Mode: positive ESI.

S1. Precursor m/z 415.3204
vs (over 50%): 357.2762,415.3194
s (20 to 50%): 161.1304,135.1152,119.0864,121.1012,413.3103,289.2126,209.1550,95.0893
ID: Tentative composition C27H43O3+. Likely class: Steroids and steroid derivatives. Confidence 0.88. Observed at 366 s.
Peak formulas, by exact mass: 119.0864 C9H11+; 121.1012 C9H13+; 135.1152 C10H15+; 161.1304 C12H17+; 289.2126 C19H29O2+; 357.2762 C24H37O2+ (C3H6O lost); 415.3194 precursor

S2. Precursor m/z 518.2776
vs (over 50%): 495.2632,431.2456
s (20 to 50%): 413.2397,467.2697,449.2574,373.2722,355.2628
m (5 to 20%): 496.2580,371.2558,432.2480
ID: Not annotated. Observed at 368 s.

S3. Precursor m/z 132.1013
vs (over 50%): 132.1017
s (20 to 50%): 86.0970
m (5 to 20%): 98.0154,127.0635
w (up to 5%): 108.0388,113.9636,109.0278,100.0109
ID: C6H14NO2+; most likely C6H13NO2 as [M+H]+. No structure assigned. Likely class: Carboxylic acids and derivatives. Confidence 0.98. Observed at 378 s.
Candidates for C6H13NO2 [M+H]+, with the chance of each: Isoleucine, CCC(C)C(N)C(=O)O: 0.20; Leucine, CC(C)CC(N)C(=O)O: 0.05; something else: 0.75
Peak formulas, by exact mass: 86.0970 C5H12N+ (CH2O2 lost); 132.1017 precursor

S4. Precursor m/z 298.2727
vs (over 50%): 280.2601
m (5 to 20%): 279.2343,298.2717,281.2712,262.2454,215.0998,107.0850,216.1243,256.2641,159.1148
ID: Composition C18H36NO2+; not identified further. Confidence 0.97. Observed at 379 s.
Candidates for C18H35NO2 [M+H]+, with the chance of each: Cassine, CC(=O)CCCCCCCCCCC1CCC(O)C(C)N1: 0.19; something else: 0.81
Peak formulas, by exact mass: 107.0850 C8H11+; 159.1148 C12H15+; 256.2641 C16H34NO+ (C2H2O lost); 280.2601 C18H34NO+ (H2O lost); 298.2717 precursor

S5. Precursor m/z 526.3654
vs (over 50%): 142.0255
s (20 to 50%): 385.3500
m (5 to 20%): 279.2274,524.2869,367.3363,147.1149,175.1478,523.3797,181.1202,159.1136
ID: Unknown. Observed at 386 s.

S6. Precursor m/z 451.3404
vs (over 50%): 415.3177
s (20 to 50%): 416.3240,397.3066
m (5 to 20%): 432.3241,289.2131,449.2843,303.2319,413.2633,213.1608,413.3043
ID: Composition C27H47O5+; not identified further. Confidence 0.97. Observed at 387 s.
Peak formulas, by exact mass: 289.2131 C19H29O2+; 303.2319 C20H31O2+; 397.3066 C27H41O2+ (3 H2O lost); 415.3177 C27H43O3+ (2 H2O lost)

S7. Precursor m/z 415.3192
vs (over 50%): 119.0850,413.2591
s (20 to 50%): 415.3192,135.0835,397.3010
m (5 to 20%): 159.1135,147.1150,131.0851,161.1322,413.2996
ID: Composition C27H43O3+; not identified further. May be an in-source fragment. Confidence 0.92. Observed at 387 s.
Peak formulas, by exact mass: 119.0850 C9H11+; 131.0851 C10H11+; 147.1150 C11H15+; 161.1322 C12H17+; 415.3192 precursor

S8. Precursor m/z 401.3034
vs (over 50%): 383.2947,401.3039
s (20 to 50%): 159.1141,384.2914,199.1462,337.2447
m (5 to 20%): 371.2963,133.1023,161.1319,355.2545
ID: Composition C26H41O3+; not identified further. Confidence 0.96. Observed at 388 s.
Peak formulas, by exact mass: 161.1319 C12H17+; 199.1462 C15H19+; 371.2963 C25H39O2+ (CH2O lost); 383.2947 C26H39O2+ (H2O lost); 401.3039 precursor

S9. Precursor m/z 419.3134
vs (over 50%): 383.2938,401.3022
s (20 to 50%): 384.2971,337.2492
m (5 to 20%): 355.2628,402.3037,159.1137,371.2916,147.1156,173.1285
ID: C26H43O4+; most likely C26H42O4 as [M+H]+. No structure assigned. Likely class: Steroids and steroid derivatives. Confidence 0.89. Observed at 389 s.
Peak formulas, by exact mass: 147.1156 C11H15+; 337.2492 C24H33O+ (C2H10O3 lost); 355.2628 C24H35O2+ (C2H8O2 lost); 371.2916 C25H39O2+ (CH4O2 lost); 383.2938 C26H39O2+ (2 H2O lost); 401.3022 C26H41O3+ (H2O lost)

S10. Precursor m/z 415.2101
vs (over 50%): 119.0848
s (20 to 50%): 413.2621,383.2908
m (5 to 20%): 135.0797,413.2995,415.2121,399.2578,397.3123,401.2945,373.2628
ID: Composition C24H31O6+; not identified further. Confidence 0.90. Observed at 389 s.
Peak formulas, by exact mass: 119.0848 C9H11+; 135.0797 C9H11O+; 415.2121 precursor

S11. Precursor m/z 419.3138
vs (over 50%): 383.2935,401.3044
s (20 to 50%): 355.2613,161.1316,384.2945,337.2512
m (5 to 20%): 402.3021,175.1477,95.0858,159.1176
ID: C26H43O4+; most likely C26H42O4 as [M+H]+. No structure assigned. Likely class: Steroids and steroid derivatives. Confidence 0.89. Observed at 390 s.
Peak formulas, by exact mass: 95.0858 C7H11+; 159.1176 C12H15+; 161.1316 C12H17+; 175.1477 C13H19+; 337.2512 C24H33O+ (C2H10O3 lost); 355.2613 C24H35O2+ (C2H8O2 lost); 383.2935 C26H39O2+ (2 H2O lost); 401.3044 C26H41O3+ (H2O lost)

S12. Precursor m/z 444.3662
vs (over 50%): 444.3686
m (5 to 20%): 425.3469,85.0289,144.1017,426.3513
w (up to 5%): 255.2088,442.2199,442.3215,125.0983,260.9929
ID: acylcarnitine; CAR 18:0;O; C25H49NO5; [M+H]+. Observed at 391 s.
Peak formulas, by exact mass: 85.0289 C4H5O2+; 144.1017 C7H14NO2+; 444.3686 precursor

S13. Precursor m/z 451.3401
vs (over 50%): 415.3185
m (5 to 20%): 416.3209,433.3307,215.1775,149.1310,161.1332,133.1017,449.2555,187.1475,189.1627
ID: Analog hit: a known compound | CC(CCCC(CO)C(=O)O)C1CCC2C3C(O)CC4CC(O)CCC4(C)C3CC(O)C12C | [M+H-H2O]+ | delta +2.0157 | +H2. That gives C27H47O5+. Treat the relationship as a lead only. Observed at 397 s.
Peak formulas, by exact mass: 133.1017 C10H13+; 149.1310 C11H17+; 161.1332 C12H17+; 187.1475 C14H19+; 189.1627 C14H21+; 215.1775 C16H23+; 415.3185 C27H43O3+ (2 H2O lost); 433.3307 C27H45O4+ (H2O lost)

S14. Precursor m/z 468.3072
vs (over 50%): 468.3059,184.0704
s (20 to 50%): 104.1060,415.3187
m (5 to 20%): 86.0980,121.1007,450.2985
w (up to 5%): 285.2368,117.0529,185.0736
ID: lysophosphatidylcholine; LPC 14:0; C22H46NO7P; [M+H]+. Observed at 397 s.
Peak formulas, by exact mass: 104.1060 C5H14NO+; 117.0529 C5H9O3+; 121.1007 C9H13+; 450.2985 C22H45NO6P+ (H2O lost); 468.3059 precursor

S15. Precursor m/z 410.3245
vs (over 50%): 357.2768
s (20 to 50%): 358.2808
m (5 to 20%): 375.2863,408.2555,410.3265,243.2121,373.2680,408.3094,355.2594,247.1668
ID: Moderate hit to Deoxycholic acid, CC(CCC(=O)O)C1CCC2C3CCC4CC(O)CCC4(C)C3CC(O)C12C; C24H40O4 as [M+NH4]+. The formula is firmer than the structure. Alternative with the same formula: ChenoDeoxyCholic acid (CC(CCC(=O)O)C1CCC2C3C(O)CC4CC(O)CCC4(C)C3CCC12C). Compound class: Lipids and lipid-like molecules > Steroids and steroid derivatives. Observed at 402 s.
Peak formulas, by exact mass: 357.2768 C24H37O2+ (2 H2O + NH3 lost); 375.2863 C24H39O3+ (H2O + NH3 lost); 410.3265 precursor

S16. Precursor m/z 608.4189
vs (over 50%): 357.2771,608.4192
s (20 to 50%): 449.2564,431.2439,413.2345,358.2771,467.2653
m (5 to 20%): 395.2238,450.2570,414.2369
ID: No annotation. Observed at 403 s.

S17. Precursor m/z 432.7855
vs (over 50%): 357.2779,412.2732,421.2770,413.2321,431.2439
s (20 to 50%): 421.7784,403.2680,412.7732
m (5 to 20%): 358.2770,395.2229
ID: Unknown. Observed at 405 s.

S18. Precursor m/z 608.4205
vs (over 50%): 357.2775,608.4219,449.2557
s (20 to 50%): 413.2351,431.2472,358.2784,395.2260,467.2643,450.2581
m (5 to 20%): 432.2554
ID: No annotation. Observed at 405 s.

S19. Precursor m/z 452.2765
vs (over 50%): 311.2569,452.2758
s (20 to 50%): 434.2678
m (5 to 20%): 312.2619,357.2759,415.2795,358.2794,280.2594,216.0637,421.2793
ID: [M+H]+ of LPE 16:1, C21H42NO7P (rule-based lipid annotation). Observed at 409 s.
Peak formulas, by exact mass: 311.2569 C19H35O3+; 434.2678 C21H41NO6P+ (H2O lost); 452.2758 precursor

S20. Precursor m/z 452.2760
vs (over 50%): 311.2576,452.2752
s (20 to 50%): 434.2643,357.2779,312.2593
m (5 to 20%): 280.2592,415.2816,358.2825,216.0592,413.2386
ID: lysophosphatidylethanolamine; LPE 16:1; C21H42NO7P; [M+H]+. Observed at 411 s.
Peak formulas, by exact mass: 311.2576 C19H35O3+; 434.2643 C21H41NO6P+ (H2O lost); 452.2752 precursor

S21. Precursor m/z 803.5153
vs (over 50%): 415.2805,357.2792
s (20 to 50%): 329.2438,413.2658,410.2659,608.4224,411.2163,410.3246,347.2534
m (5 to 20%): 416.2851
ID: Not annotated. Observed at 411 s.

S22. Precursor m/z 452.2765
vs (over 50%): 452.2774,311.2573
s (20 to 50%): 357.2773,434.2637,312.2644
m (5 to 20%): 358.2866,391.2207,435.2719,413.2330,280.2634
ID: lysophosphatidylethanolamine; LPE 16:1; C21H42NO7P; [M+H]+. Observed at 412 s.
Peak formulas, by exact mass: 280.2634 C18H34NO+; 311.2573 C19H35O3+; 391.2207 C19H36O6P+ (C2H7NO lost); 434.2637 C21H41NO6P+ (H2O lost); 452.2774 precursor

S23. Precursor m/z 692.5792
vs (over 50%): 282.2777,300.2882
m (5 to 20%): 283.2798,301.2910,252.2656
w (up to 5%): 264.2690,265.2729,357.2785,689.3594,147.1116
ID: No annotation. Observed at 414 s.

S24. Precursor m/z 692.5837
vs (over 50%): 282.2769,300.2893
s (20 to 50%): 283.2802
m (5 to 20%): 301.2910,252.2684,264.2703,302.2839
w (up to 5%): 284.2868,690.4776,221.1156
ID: No annotation. Observed at 416 s.

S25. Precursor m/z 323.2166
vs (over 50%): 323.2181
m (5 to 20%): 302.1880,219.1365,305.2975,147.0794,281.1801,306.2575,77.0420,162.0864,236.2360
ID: No annotation. Observed at 425 s.

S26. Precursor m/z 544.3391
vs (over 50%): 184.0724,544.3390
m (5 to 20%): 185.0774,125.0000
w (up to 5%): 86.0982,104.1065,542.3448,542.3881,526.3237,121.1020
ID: Lipid: LPC 20:4 (C28H50NO7P, [M+H]+). Observed at 426 s.
Peak formulas, by exact mass: 125.0000 C2H6O4P+; 184.0724 C5H15NO4P+; 544.3390 precursor

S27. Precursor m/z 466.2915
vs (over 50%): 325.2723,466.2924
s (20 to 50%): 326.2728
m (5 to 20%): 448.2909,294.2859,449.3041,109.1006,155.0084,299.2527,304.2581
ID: Level 3: LPE 17:1 | C22H44NO7P | [M+H]+. Observed at 431 s.
Peak formulas, by exact mass: 109.1006 C8H13+; 155.0084 C3H8O5P+; 325.2723 C20H37O3+; 466.2924 precursor

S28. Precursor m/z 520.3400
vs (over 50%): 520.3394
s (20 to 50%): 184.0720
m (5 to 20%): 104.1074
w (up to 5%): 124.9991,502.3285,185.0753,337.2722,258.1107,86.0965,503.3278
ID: LPC 18:2, C26H50NO7P, [M+H]+; lysophosphatidylcholine by its class-specific fragments. The chain is known only by its carbons and double bonds. Observed at 431 s.
Peak formulas, by exact mass: 104.1074 C5H14NO+; 124.9991 C2H6O4P+; 184.0720 C5H15NO4P+; 337.2722 C21H37O3+; 502.3285 C26H49NO6P+ (H2O lost); 520.3394 precursor

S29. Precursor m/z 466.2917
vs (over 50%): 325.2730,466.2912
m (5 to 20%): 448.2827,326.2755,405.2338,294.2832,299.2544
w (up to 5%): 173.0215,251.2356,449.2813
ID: [M+H]+ of LPE 17:1, C22H44NO7P (rule-based lipid annotation). Observed at 435 s.
Peak formulas, by exact mass: 299.2544 C18H35O3+; 325.2730 C20H37O3+; 448.2827 C22H43NO6P+ (H2O lost); 466.2912 precursor

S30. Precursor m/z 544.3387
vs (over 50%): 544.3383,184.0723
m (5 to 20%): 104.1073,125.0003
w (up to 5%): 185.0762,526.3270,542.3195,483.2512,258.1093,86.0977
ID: LPC 20:4, C28H50NO7P, [M+H]+; lysophosphatidylcholine by its class-specific fragments. Observed at 436 s.
Peak formulas, by exact mass: 104.1073 C5H14NO+; 125.0003 C2H6O4P+; 184.0723 C5H15NO4P+; 526.3270 C28H49NO6P+ (H2O lost); 544.3383 precursor

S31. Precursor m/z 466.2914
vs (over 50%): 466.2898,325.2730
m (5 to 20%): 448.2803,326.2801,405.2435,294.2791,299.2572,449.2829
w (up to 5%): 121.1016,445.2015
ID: [M+H]+ of LPE 17:1, C22H44NO7P (rule-based lipid annotation). Observed at 437 s.
Peak formulas, by exact mass: 121.1016 C9H13+; 294.2791 C19H36NO+; 299.2572 C18H35O3+; 325.2730 C20H37O3+; 448.2803 C22H43NO6P+ (H2O lost); 466.2898 precursor

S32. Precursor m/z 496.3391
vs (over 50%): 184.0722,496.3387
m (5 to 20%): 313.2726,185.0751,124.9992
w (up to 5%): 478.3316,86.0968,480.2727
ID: Composition C24H51NO7P+; not identified further. Likely class: Glycerophospholipids. Confidence 0.99. Observed at 439 s.
Peak formulas, by exact mass: 124.9992 C2H6O4P+; 184.0722 C5H15NO4P+; 313.2726 C19H37O3+; 496.3387 precursor

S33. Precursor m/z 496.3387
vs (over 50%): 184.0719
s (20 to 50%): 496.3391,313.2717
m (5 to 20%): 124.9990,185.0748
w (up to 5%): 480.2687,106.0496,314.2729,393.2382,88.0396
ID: Composition C24H51NO7P+; not identified further. Likely class: Glycerophospholipids. Confidence 1.00. Observed at 441 s.
Peak formulas, by exact mass: 124.9990 C2H6O4P+; 184.0719 C5H15NO4P+; 313.2717 C19H37O3+; 496.3391 precursor

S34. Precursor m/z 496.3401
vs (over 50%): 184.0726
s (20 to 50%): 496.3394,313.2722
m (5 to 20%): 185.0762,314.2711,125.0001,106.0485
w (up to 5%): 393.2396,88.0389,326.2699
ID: Composition C24H51NO7P+; not identified further. Likely class: Glycerophospholipids. Confidence 1.00. Observed at 442 s.
Peak formulas, by exact mass: 106.0485 C3H8NO3+; 125.0001 C2H6O4P+; 184.0726 C5H15NO4P+; 313.2722 C19H37O3+; 496.3394 precursor

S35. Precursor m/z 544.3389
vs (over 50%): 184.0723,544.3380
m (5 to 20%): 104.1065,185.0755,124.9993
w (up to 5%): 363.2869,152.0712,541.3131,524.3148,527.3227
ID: Fragments are those of a lysophosphatidylcholine. Mass fits LPC 20:4, C28H50NO7P, as [M+H]+. Observed at 444 s.
Peak formulas, by exact mass: 104.1065 C5H14NO+; 124.9993 C2H6O4P+; 184.0723 C5H15NO4P+; 544.3380 precursor

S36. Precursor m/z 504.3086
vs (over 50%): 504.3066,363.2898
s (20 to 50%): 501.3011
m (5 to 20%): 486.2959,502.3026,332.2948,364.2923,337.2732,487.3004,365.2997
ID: Fragments are those of a lysophosphatidylethanolamine. Mass fits LPE 20:3, C25H46NO7P, as [M+H]+. Observed at 448 s.
Peak formulas, by exact mass: 332.2948 C22H38NO+; 337.2732 C21H37O3+; 363.2898 C23H39O3+; 486.2959 C25H45NO6P+ (H2O lost)

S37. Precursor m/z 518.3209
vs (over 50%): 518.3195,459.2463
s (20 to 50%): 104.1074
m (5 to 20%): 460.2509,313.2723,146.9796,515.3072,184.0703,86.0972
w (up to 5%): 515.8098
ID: C24H50NO7P, [M+Na]+: LPC 16:0 or an isomer (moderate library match). Belongs to lysophosphatidylcholine. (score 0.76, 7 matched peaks). Observed at 450 s.
Peak formulas, by exact mass: 86.0972 C5H12N+; 104.1074 C5H14NO+; 313.2723 C19H37O3+; 459.2463 C21H41NaO7P+ (C3H9N lost); 518.3195 precursor

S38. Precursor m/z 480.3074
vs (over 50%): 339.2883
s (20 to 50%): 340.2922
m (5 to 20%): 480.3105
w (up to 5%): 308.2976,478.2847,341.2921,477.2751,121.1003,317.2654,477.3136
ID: Fragments are those of a lysophosphatidylethanolamine. Mass fits LPE 18:1, C23H46NO7P, as [M+H]+. Observed at 450 s.
Peak formulas, by exact mass: 339.2883 C21H39O3+; 480.3105 precursor

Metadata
Sample origin: Mus musculus
Acquired on: maXis
Study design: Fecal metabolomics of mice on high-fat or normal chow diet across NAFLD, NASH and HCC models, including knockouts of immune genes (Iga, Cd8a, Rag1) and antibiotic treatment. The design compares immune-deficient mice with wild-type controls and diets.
Sample metadata: method: reverse phase C18, ESI positive, maXis Impact HD; strain: C57Bl/6; treatment: high-fat diet; extract: ethanol-water (9:1); time: 5 months; antibiotics: none; material: feces; health: FVB, NASH driven HCC
Study: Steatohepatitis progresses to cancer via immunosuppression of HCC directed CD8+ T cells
